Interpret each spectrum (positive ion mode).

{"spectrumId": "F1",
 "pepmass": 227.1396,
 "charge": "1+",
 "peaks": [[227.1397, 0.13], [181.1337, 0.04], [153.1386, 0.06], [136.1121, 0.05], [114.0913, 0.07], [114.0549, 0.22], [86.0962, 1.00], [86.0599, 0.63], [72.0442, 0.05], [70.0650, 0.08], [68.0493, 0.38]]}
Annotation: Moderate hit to cyclo(L-Leu-L-4-Hyp), CC(C)CC1NC(=O)C2CC(O)CN2C1=O; C11H18N2O3 as [M+H]+. The formula is firmer than the structure. Belongs to Organic acids and derivatives / Carboxylic acids and derivatives. RT = 3.7 min

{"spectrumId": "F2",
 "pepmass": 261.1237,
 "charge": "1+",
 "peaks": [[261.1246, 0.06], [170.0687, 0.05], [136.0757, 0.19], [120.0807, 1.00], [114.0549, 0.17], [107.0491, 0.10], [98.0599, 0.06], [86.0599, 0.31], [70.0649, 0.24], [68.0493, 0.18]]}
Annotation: Likely formula C14H16N2O3 ([M+H]+, ion C14H17N2O3+). Likely class: Carboxylic acids and derivatives. Estimated probability 0.94. RT = 3.7 min.
Structure candidates for C14H16N2O3 [M+H]+, most likely first: 0.30 cyclo(Phe-4-Hyp), O=C1C(Cc2ccccc2)N=C(O)C2CC(O)CN12; 0.27 cyclo(tyrosyl-prolyl), O=C1NC(Cc2ccc(O)cc2)C(=O)N2CCCC12; 0.09 cyclo(-L-Phe-D-6-Hyp), O=C1C(Cc2ccccc2)N=C(O)C2(O)CCCN12; 0.03 O=C1NC(Cc2ccccc2)C(=O)N2CCC(O)C12; 0.31 none of these

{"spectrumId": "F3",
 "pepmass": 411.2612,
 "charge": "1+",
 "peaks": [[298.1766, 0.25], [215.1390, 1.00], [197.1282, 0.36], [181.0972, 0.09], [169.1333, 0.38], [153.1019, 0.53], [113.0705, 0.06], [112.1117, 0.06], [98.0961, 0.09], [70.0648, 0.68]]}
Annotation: Main product ions: 298.1766 C14H24N3O4+, 215.1390 C10H19N2O3+, 197.1282 C10H17N2O2+, 169.1333 C9H17N2O+, 153.1019 C8H13N2O+, 70.0648 C4H8N+. Likely formula C20H34N4O5 ([M+H]+, ion C20H35N4O5+). Likely class: Polypeptides. Estimated probability 0.98. RT = 3.7 min

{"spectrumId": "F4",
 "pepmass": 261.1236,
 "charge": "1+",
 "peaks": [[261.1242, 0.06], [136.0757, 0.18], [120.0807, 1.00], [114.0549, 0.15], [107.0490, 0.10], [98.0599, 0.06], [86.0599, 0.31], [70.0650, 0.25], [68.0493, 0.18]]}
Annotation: Fragment formulas: 120.0807 C8H10N+, 86.0599 C4H8NO+, 70.0650 C4H8N+. Likely formula C14H16N2O3 ([M+H]+, ion C14H17N2O3+). Likely class: Carboxylic acids and derivatives. Estimated probability 0.94. RT = 3.7 min.
Structure candidates for C14H16N2O3 [M+H]+, most likely first: 0.30 cyclo(Phe-4-Hyp), O=C1C(Cc2ccccc2)N=C(O)C2CC(O)CN12; 0.27 cyclo(tyrosyl-prolyl), O=C1NC(Cc2ccc(O)cc2)C(=O)N2CCCC12; 0.09 cyclo(-L-Phe-D-6-Hyp), O=C1C(Cc2ccccc2)N=C(O)C2(O)CCCN12; 0.03 O=C1NC(Cc2ccccc2)C(=O)N2CCC(O)C12; 0.31 none of these

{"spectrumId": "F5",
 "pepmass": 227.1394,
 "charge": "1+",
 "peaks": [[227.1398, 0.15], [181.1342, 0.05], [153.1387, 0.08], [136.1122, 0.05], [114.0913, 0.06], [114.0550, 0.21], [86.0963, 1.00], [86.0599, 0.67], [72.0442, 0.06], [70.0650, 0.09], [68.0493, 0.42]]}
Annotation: Assigned ions: 86.0963 C5H12N+, 86.0599 C4H8NO+, 68.0493 C4H6N+. Tentative: cyclo(L-Leu-L-4-Hyp) (C11H18N2O3, [M+H]+), CC(C)CC1NC(=O)C2CC(O)CN2C1=O, or a close isomer. Class: Organic acids and derivatives / Carboxylic acids and derivatives. RT = 3.7 min

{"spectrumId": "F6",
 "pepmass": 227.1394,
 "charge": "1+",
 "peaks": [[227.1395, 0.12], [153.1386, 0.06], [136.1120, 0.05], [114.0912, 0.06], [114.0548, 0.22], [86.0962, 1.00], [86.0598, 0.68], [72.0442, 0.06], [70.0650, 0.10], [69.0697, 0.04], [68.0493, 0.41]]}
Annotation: Peaks explained: 86.0962 C5H12N+, 86.0598 C4H8NO+, 68.0493 C4H6N+. [M+H]+ of C11H18N2O3. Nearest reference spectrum cyclo(L-Leu-L-4-Hyp), CC(C)CC1NC(=O)C2CC(O)CN2C1=O; the fit is partial, so an isomer is as likely. Belongs to Organic acids and derivatives > Carboxylic acids and derivatives. RT = 3.8 min

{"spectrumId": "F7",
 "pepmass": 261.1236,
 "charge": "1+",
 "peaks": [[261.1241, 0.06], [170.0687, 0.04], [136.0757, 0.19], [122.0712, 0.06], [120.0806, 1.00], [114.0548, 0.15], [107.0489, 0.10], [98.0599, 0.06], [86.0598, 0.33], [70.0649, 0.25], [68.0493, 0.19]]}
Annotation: Composition C14H17N2O3+; not identified further. Likely class: Carboxylic acids and derivatives. Estimated probability 1.00. RT = 3.9 min

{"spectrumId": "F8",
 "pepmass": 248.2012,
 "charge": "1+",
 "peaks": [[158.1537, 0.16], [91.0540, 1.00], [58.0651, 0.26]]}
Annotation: Likely formula C16H25NO ([M+H]+, ion C16H26NO+). Estimated probability 0.94. RT = 3.9 min

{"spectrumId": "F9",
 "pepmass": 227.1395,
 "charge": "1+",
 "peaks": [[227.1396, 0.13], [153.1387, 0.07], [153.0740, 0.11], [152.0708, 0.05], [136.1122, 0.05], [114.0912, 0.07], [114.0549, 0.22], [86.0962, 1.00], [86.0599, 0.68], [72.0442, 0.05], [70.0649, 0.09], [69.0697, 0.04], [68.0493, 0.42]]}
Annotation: Fragment formulas: 153.1387 C9H17N2+, 114.0549 C5H8NO2+, 86.0962 C5H12N+, 86.0599 C4H8NO+, 70.0649 C4H8N+, 68.0493 C4H6N+. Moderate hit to cyclo(L-Leu-L-4-Hyp), C1(O)CC2C(=O)NC(CC(C)C)C(=O)N2C1; C11H18N2O3 as [M+H]+. The formula is firmer than the structure. Compound class: Carboxylic acids and derivatives. RT = 3.9 min

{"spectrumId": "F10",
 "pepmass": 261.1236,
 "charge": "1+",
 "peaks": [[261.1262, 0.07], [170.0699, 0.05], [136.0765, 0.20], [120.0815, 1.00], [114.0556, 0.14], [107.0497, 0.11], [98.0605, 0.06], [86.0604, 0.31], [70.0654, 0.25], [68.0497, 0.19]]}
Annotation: Likely formula C14H16N2O3 ([M+H]+, ion C14H17N2O3+). Likely class: Carboxylic acids and derivatives. Estimated probability 0.94. RT = 4.0 min.
Structure candidates for C14H16N2O3 [M+H]+, most likely first: 0.30 cyclo(Phe-4-Hyp), O=C1C(Cc2ccccc2)N=C(O)C2CC(O)CN12; 0.27 cyclo(tyrosyl-prolyl), O=C1NC(Cc2ccc(O)cc2)C(=O)N2CCCC12; 0.09 cyclo(-L-Phe-D-6-Hyp), O=C1C(Cc2ccccc2)N=C(O)C2(O)CCCN12; 0.03 O=C1NC(Cc2ccccc2)C(=O)N2CCC(O)C12; 0.31 none of these

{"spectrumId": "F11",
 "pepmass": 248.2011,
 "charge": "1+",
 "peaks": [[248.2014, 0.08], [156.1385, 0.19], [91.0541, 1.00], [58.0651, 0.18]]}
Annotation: Main product ions: 156.1385 C9H18NO+, 91.0541 C7H7+, 58.0651 C3H8N+. Likely formula C16H26NO ([M]+, ion C16H26NO+). Likely class: Benzene and substituted derivatives. Estimated probability 0.86. RT = 4.0 min.
Structure candidates for C16H26NO [M]+, most likely first: 0.23 CC(=O)CCCCC[N+](C)(C)Cc1ccccc1 (in silico); 0.77 none of these

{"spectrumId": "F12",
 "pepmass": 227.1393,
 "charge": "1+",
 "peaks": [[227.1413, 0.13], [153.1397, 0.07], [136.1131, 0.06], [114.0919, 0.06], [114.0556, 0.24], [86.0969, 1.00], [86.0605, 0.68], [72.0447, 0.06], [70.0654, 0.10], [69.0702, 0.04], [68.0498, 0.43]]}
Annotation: Marker ions: 86.0969 leucine/isoleucine immonium. Formula C11H18N2O3, ion [M+H]+. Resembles cyclo(L-Leu-L-4-Hyp) (CC(C)CC1NC(=O)C2CC(O)CN2C1=O) but not peak for peak; possibly an isomer. Class: Organic acids and derivatives > Carboxylic acids and derivatives. RT = 4.0 min

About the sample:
Organism or sample type: Escherichia coli
Mass spectrometer: Orbitrap ID-X
Method: Orbitrap ID-X LC-MS/MS
Extract: butanol
Dataset: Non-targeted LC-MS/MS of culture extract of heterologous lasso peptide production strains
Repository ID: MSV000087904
